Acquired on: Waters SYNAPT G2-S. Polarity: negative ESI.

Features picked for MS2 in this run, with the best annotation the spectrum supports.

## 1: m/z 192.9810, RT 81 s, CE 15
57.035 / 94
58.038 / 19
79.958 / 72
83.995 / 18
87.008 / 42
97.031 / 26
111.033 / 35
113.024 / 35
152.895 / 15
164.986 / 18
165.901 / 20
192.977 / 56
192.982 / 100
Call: Tentative composition C5H5O6S-.
Peak formulas, by exact mass: 57.035 C3H5O- | 87.008 C3H3O3- | 97.031 C5H5O2- (loss of O4S) | 113.024 C5H5O3- (loss of SO3) | 164.986 C4H5O5S- (loss of CO) | 192.982 C5H5O6S- precursor

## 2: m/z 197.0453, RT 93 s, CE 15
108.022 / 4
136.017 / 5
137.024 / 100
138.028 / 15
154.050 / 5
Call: Composition C9H9O5-; not identified further.
Peak formulas, by exact mass: 137.024 C7H5O3- (loss of C2H4O2)

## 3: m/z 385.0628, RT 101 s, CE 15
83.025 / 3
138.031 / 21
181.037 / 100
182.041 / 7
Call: Composition C12H10N8NaO6-; not identified further. This ion alone may not settle the call.

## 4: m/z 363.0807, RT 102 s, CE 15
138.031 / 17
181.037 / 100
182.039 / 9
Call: Composition C12H11N8O6-; not identified further. Class: Imidazopyrimidines.
Peak formulas, by exact mass: 138.031 C5H4N3O2- | 181.037 C6H5N4O3-

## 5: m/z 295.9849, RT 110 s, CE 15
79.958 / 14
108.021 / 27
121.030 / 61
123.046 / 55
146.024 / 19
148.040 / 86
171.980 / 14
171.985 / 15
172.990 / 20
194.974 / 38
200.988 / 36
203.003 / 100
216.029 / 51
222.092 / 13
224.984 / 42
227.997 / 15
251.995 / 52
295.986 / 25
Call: Ion C9H7NNaO7S-, likely [M+Na-2H]- of C9H9NO7S; structure open. This ion alone may not settle the call.
Peak formulas, by exact mass: 121.030 C7H5O2- | 123.046 C7H7O2- | 148.040 C8H6NO2- | 194.974 C6H4NaO4S- | 200.988 C7H5O5S- (loss of C2H2NNaO2) | 203.003 C7H7O5S- (loss of C2NNaO2) | 216.029 C9H7NNaO4- (loss of SO3) | 224.984 C7H6NaO5S- (loss of C2HNO2) | 227.997 C8H6NO5S- (loss of CHNaO2) | 251.995 C8H7NNaO5S- (loss of CO2) | 295.986 C9H7NNaO7S- precursor

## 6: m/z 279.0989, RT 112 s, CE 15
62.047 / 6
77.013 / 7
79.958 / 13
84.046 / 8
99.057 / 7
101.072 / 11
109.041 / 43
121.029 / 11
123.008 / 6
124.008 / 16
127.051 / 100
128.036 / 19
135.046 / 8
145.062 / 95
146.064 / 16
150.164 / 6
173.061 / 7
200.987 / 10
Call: Ion C13H15N2O5-, likely [M-H]- of C13H16N2O5; structure open. Class: Carboxylic acids and derivatives.
Peak formulas, by exact mass: 84.046 C4H6NO- | 99.057 C4H7N2O- | 101.072 C4H9N2O- | 109.041 C5H5N2O- | 121.029 C7H5O2- | 127.051 C5H7N2O2- | 128.036 C5H6NO3- | 135.046 C8H7O2- | 145.062 C5H9N2O3- | 173.061 C11H9O2-
Chance of each structure for C13H16N2O5 [M-H]-: NC(=O)CCC(NC(=O)C(O)c1ccccc1)C(=O)O (in silico) (0.08) | NC(=O)CCC(NC(=O)Cc1ccc(O)cc1)C(=O)O (in silico) (0.06) | 3-hydroxyphenylacetoylglutamine, NC(=O)CCC(NC(=O)Cc1cccc(O)c1)C(=O)O (0.04) | none of these (0.82)

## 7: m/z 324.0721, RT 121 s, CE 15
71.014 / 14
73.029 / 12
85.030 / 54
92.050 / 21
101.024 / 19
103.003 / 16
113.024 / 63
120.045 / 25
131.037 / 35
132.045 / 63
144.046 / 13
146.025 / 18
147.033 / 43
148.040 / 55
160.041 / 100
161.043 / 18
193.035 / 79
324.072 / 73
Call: Ion C14H14NO8-, likely [M-H]- of C14H15NO8; structure open.
Peak formulas, by exact mass: 71.014 C3H3O2- | 73.029 C3H5O2- | 85.030 C4H5O2- | 92.050 C6H6N- | 101.024 C4H5O3- | 103.003 C3H3O4- | 113.024 C5H5O3- | 120.045 C7H6NO- | 132.045 C8H6NO- | 144.046 C9H6NO- | 148.040 C8H6NO2- | 160.041 C9H6NO2- | 193.035 C6H9O7- | 324.072 C14H14NO8- precursor

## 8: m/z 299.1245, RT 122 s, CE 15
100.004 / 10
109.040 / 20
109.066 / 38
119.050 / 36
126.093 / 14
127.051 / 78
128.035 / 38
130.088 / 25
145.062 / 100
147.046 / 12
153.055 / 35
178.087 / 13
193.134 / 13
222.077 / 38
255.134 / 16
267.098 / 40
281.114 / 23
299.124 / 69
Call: Ion C13H19N2O6-, likely [M-H]- of C13H20N2O6; structure open.
Peak formulas, by exact mass: 100.004 C3H2NO3- | 109.040 C5H5N2O- | 109.066 C7H9O- | 119.050 C8H7O- | 126.093 C7H12NO- | 127.051 C5H7N2O2- | 128.035 C5H6NO3- | 130.088 C6H12NO2- | 145.062 C5H9N2O3- | 147.046 C9H7O2- | 153.055 C8H9O3- | 178.087 C10H12NO2- | 193.134 C11H17N2O- | 222.077 C11H12NO4- (loss of C2H7NO2) | 255.134 C12H19N2O4- (loss of CO2) | 267.098 C12H15N2O5- (loss of CH4O) | 281.114 C13H17N2O5- (loss of H2O) | 299.124 C13H19N2O6- precursor

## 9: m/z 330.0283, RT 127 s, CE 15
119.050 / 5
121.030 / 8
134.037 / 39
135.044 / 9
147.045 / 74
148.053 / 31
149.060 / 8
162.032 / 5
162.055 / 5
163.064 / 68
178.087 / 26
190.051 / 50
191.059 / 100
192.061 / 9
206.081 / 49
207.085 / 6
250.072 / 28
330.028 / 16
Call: Ion C12H12NO8S-, likely [M-H]- of C12H13NO8S; structure open.
Peak formulas, by exact mass: 119.050 C8H7O- | 121.030 C7H5O2- | 147.045 C9H7O2- | 149.060 C9H9O2- | 162.055 C9H8NO2- | 178.087 C10H12NO2- | 190.051 C10H8NO3- | 206.081 C11H12NO3- | 250.072 C12H12NO5- (loss of SO3) | 330.028 C12H12NO8S- precursor

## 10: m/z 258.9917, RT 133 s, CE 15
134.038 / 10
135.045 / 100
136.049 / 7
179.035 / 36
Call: Ion C9H7O7S-, likely [M-H]- of C9H8O7S; structure open. Class: Cinnamic acids and derivatives.
Peak formulas, by exact mass: 135.045 C8H7O2- | 179.035 C9H7O4- (loss of SO3)
Chance of each structure for C9H8O7S [M-H]-: caffeic acid 3-sulfate, O=C(O)C=Cc1ccc(O)c(OS(=O)(=O)O)c1 (0.12) | Caffeic acid 4-O-sulfate, O=C(O)C=Cc1ccc(OS(=O)(=O)O)c(O)c1 (0.11) | none of these (0.77)

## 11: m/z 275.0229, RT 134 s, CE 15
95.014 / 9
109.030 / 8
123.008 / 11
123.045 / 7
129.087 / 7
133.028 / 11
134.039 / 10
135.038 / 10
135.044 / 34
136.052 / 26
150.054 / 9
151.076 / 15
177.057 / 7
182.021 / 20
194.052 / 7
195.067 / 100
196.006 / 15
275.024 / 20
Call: Ion C10H11O7S-, likely [M-H]- of C10H12O7S; structure open.
Peak formulas, by exact mass: 95.014 C5H3O2- | 109.030 C6H5O2- | 123.045 C7H7O2- | 133.028 C8H5O2- | 135.044 C8H7O2- | 151.076 C9H11O2- | 177.057 C10H9O3- (loss of H2O4S) | 195.067 C10H11O4- (loss of SO3) | 275.024 C10H11O7S- precursor
Chance of each structure for C10H12O7S [M-H]-: Dihydro-ferulic acid sulfate, COc1cc(CCC(=O)O)ccc1OS(=O)(=O)O (0.13) | COc1ccc(CCC(=O)O)cc1OS(=O)(=O)O (0.09) | none of these (0.78)

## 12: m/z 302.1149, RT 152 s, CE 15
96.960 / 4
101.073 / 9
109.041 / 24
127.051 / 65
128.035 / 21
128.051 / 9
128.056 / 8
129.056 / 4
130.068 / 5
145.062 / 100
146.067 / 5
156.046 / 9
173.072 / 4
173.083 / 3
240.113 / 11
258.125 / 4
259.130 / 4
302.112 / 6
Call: Ion C15H16N3O4-, likely [M-H]- of C15H17N3O4; structure open. Class: Carboxylic acids and derivatives.
Peak formulas, by exact mass: 101.073 C4H9N2O- | 109.041 C5H5N2O- | 127.051 C5H7N2O2- | 128.035 C5H6NO3- | 128.051 C9H6N- | 145.062 C5H9N2O3- | 156.046 C10H6NO- | 173.072 C10H9N2O- | 240.113 C14H14N3O- (loss of CH2O3) | 258.125 C14H16N3O2- (loss of CO2) | 302.112 C15H16N3O4- precursor
Chance of each structure for C15H17N3O4 [M-H]-: NC(=O)CCC(NC(=O)Cc1cc2ccccc2[nH]1)C(=O)O (0.52) | indol-3-ylacetylglutamine, NC(=O)CCC(NC(=O)Cc1c[nH]c2ccccc12)C(=O)O (0.14) | none of these (0.34)
